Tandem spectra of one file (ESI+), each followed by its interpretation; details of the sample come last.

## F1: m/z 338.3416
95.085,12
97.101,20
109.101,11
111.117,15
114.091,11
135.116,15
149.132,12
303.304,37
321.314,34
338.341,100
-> Likely formula C22H43NO ([M+H]+, ion C22H44NO+). tR 0.5 min.
Peak assignments: 95.085 = C7H11+; 97.101 = C7H13+; 109.101 = C8H13+; 111.117 = C8H15+; 114.091 = C6H12NO+; 135.116 = C10H15+; 149.132 = C11H17+; 303.304 = C22H39+; 321.314 = C22H41O+; 338.341 = C22H44NO+ (precursor)

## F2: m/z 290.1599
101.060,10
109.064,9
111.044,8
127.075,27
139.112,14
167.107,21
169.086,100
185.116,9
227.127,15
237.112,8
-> Likely formula C13H20O6 ([M+NH4]+, ion C13H24NO6+). tR 0.7 min.
Peak assignments: 101.060 = C5H9O2+; 109.064 = C7H9O+; 111.044 = C6H7O2+; 127.075 = C7H11O2+; 139.112 = C9H15O+; 167.107 = C10H15O2+; 169.086 = C9H13O3+; 185.116 = C10H17O3+; 227.127 = C12H19O4+; 237.112 = C13H17O4+
Candidates for C13H20O6 [M+NH4]+, with the chance of each: 6,8-dioxotridecanedioic acid, O=C(O)CCCCC(=O)CC(=O)CCCCC(=O)O: 5%; CCC1CC(=O)OC(C)CC(=O)OC(C)CC(=O)O1: 3%; CC(C)(CC(=O)CC(=O)CC(C)(C)C(=O)O)C(=O)O (in silico): 3%; other: 89%

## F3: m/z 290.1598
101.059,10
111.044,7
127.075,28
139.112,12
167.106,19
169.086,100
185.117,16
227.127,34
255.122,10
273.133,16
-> The ion is C13H24NO6+. tR 1.8 min.
Peak assignments: 101.059 = C5H9O2+; 111.044 = C6H7O2+; 127.075 = C7H11O2+; 139.112 = C9H15O+; 167.106 = C10H15O2+; 169.086 = C9H13O3+; 185.117 = C10H17O3+; 227.127 = C12H19O4+; 255.122 = C13H19O5+; 273.133 = C13H21O6+

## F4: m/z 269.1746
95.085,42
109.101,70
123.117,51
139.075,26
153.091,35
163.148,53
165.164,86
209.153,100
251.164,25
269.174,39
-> The ion is C15H25O4+. tR 2.8 min.
Peak assignments: 95.085 = C7H11+; 109.101 = C8H13+; 123.117 = C9H15+; 139.075 = C8H11O2+; 153.091 = C9H13O2+; 163.148 = C12H19+; 165.164 = C12H21+; 209.153 = C13H21O2+; 251.164 = C15H23O3+; 269.174 = C15H25O4+ (precursor)

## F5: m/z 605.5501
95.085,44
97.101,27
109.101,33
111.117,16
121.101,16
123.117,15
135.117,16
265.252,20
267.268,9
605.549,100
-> Likely formula C39H74O5 ([M+H-H2O]+, ion C39H73O4+). Likely class: Glycerolipids. tR 2.8 min.
Peak assignments: 95.085 = C7H11+; 97.101 = C7H13+; 109.101 = C8H13+; 111.117 = C8H15+; 121.101 = C9H13+; 123.117 = C9H15+; 135.117 = C10H15+; 265.252 = C18H33O+; 267.268 = C18H35O+; 605.549 = C39H73O4+ (precursor)

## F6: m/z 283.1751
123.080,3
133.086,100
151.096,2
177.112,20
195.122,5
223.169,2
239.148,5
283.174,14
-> Hexaethylene glycol, OCCOCCOCCOCCOCCOCCO; C12H26O7, [M+H]+. No standard was run. tR 3.0 min.
Peak assignments: 133.086 = C6H13O3+ (piece *CCOCCOCCO); 177.112 = C8H17O4+ (piece *CCOCCOCCOCCO); 195.122 = C8H19O5+ (piece *OCCOCCOCCOCCO); 239.148 = C10H23O6+; 283.174 = C12H27O7+ (precursor)
Candidates for C12H26O7 [M+H]+, with the chance of each: Hexaethylene glycol, OCCOCCOCCOCCOCCOCCO: 96%; other: 4%

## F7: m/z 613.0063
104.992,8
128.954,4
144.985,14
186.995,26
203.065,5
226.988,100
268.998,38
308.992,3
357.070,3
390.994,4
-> Unassigned. tR 3.2 min.

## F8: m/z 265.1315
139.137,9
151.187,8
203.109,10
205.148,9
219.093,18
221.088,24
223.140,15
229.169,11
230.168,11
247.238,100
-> Unknown. tR 3.4 min.

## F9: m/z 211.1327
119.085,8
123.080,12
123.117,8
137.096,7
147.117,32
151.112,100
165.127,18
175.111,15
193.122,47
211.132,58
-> Likely formula C12H18O3 ([M+H]+, ion C12H19O3+). tR 4.6 min.
Peak assignments: 119.085 = C9H11+; 123.080 = C8H11O+; 123.117 = C9H15+; 137.096 = C9H13O+; 147.117 = C11H15+; 151.112 = C10H15O+; 165.127 = C11H17O+; 175.111 = C12H15O+; 193.122 = C12H17O2+; 211.132 = C12H19O3+ (precursor)

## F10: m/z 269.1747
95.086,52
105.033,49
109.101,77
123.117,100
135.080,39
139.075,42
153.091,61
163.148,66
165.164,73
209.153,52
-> The ion is C15H25O4+. tR 5.5 min.
Peak assignments: 95.086 = C7H11+; 105.033 = C7H5O+; 109.101 = C8H13+; 123.117 = C9H15+; 135.080 = C9H11O+; 139.075 = C8H11O2+; 153.091 = C9H13O2+; 163.148 = C12H19+; 165.164 = C12H21+; 209.153 = C13H21O2+

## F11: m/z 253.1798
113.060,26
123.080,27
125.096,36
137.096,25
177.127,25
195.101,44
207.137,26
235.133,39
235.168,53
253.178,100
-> Likely formula C15H24O3 ([M+H]+, ion C15H25O3+). tR 5.7 min.
Peak assignments: 113.060 = C6H9O2+; 123.080 = C8H11O+; 125.096 = C8H13O+; 137.096 = C9H13O+; 177.127 = C12H17O+; 195.101 = C11H15O3+; 207.137 = C13H19O2+; 235.168 = C15H23O2+; 253.178 = C15H25O3+ (precursor)

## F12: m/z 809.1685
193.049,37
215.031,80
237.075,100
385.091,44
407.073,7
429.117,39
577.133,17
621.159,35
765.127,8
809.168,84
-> Likely formula C40H34O17 ([M+Na]+, ion C40H34NaO17+). Likely class: Carboxylic acids and derivatives. tR 6.1 min.
Peak assignments: 193.049 = C10H9O4+; 215.031 = C10H8NaO4+; 237.075 = C12H13O5+; 809.168 = C40H34NaO17+ (precursor)
Candidates for C40H34O17 [M+Na]+, with the chance of each: O=C(O)c1ccc(C(=O)OCCOC(=O)c2ccc(C(=O)OCCOC(=O)c3ccc(C(=O)OCCOC(=O)c4ccc(C(=O)OCCO)cc4)cc3)cc2)cc1: 41%; O=C(O)c1ccccc1C(=O)OCCOC(=O)c1ccccc1C(=O)OCCOC(=O)c1ccccc1C(=O)OCCOC(=O)c1ccccc1C(=O)OCCO (in silico): 5%; other: 54%

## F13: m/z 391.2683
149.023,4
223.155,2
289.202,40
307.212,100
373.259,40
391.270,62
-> Likely formula C21H34N4O3 ([M+H]+, ion C21H35N4O3+). tR 6.2 min.
Peak assignments: 149.023 = C8H5O3+; 289.202 = C16H25N4O+; 307.212 = C16H27N4O2+; 373.259 = C21H33N4O2+; 391.270 = C21H35N4O3+ (precursor)
Candidates for C21H34N4O3 [M+H]+, with the chance of each: CCCCC(=O)Nc1cc(NC(=O)CCCC)c(NC(=O)CCCC)cc1N (in silico): 13%; CC(C)(C)C(=O)Nc1cc(NC(=O)C(C)(C)C)c(NC(=O)C(C)(C)C)cc1N (in silico): 5%; other: 82%

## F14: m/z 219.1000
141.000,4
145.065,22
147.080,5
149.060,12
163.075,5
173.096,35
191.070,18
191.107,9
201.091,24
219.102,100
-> The ion is C13H15O3+. tR 6.7 min.
Peak assignments: 145.065 = C10H9O+; 147.080 = C10H11O+; 149.060 = C9H9O2+; 163.075 = C10H11O2+; 173.096 = C12H13O+; 191.070 = C11H11O3+; 191.107 = C12H15O2+; 201.091 = C13H13O2+; 219.102 = C13H15O3+ (precursor)

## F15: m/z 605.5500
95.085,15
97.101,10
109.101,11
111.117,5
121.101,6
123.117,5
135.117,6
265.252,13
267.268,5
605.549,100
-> Likely formula C39H74O5 ([M+H-H2O]+, ion C39H73O4+). tR 7.1 min.
Peak assignments: 95.085 = C7H11+; 97.101 = C7H13+; 109.101 = C8H13+; 111.117 = C8H15+; 121.101 = C9H13+; 123.117 = C9H15+; 135.117 = C10H15+; 265.252 = C18H33O+; 267.268 = C18H35O+; 605.549 = C39H73O4+ (precursor)

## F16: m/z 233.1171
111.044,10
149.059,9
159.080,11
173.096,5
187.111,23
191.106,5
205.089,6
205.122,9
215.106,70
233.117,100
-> Level 3: related to the [M+H]+ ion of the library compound, CCC=Cc1oc(O)c2c1CCC=C2, with +C2H2O (+42.0106 Da). So [M+H]+ of C14H16O3. The link is tentative. tR 7.3 min.
Peak assignments: 111.044 = C6H7O2+; 149.059 = C9H9O2+; 159.080 = C11H11O+; 173.096 = C12H13O+; 187.111 = C13H15O+; 191.106 = C12H15O2+; 205.122 = C13H17O2+; 215.106 = C14H15O2+; 233.117 = C14H17O3+ (precursor)

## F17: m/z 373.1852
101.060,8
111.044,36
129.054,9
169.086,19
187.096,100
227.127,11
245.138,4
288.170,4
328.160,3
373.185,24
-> The ion is C18H29O8+. tR 7.6 min.
Peak assignments: 101.060 = C5H9O2+; 111.044 = C6H7O2+; 129.054 = C6H9O3+; 169.086 = C9H13O3+; 187.096 = C9H15O4+; 227.127 = C12H19O4+; 245.138 = C12H21O5+; 373.185 = C18H29O8+ (precursor)

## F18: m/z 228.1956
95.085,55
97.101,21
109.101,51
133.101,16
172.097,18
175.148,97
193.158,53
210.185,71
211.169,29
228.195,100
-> The ion is C13H26NO2+. tR 7.7 min.
Peak assignments: 95.085 = C7H11+; 97.101 = C7H13+; 109.101 = C8H13+; 133.101 = C10H13+; 175.148 = C13H19+; 193.158 = C13H21O+; 210.185 = C13H24NO+; 211.169 = C13H23O2+; 228.195 = C13H26NO2+ (precursor)

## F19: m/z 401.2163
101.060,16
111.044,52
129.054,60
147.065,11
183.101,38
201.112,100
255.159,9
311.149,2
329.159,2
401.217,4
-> The ion is C20H33O8+. tR 7.8 min.
Peak assignments: 101.060 = C5H9O2+; 111.044 = C6H7O2+; 129.054 = C6H9O3+; 147.065 = C6H11O4+; 183.101 = C10H15O3+; 201.112 = C10H17O4+; 255.159 = C14H23O4+; 401.217 = C20H33O8+ (precursor)

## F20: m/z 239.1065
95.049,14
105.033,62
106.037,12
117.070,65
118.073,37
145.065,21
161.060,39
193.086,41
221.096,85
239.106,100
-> Likely formula C16H14O2 ([M+H]+, ion C16H15O2+). tR 8.0 min.
Peak assignments: 95.049 = C6H7O+; 105.033 = C7H5O+; 117.070 = C9H9+; 145.065 = C10H9O+; 161.060 = C10H9O2+; 221.096 = C16H13O+; 239.106 = C16H15O2+ (precursor)

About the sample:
Species: Homo sapiens
Acquired on: LTQ Orbitrap Velos
Preparation in this study: MPLEx chloroform/methanol extraction of cells; lipid (organic) phase dried and analysed by reversed-phase LC-MS/MS on LTQ Orbitrap Velos, positive mode, HSS T3 column.
Extract: MPLEx chloroform/methanol, lipid phase
Method: lipidomics, positive mode, LC-MS/MS, LTQ Orbitrap Velos
Time: 0 h
Material: primary human airway epithelial cells
Treatment: icMERS-CoV infection
Study: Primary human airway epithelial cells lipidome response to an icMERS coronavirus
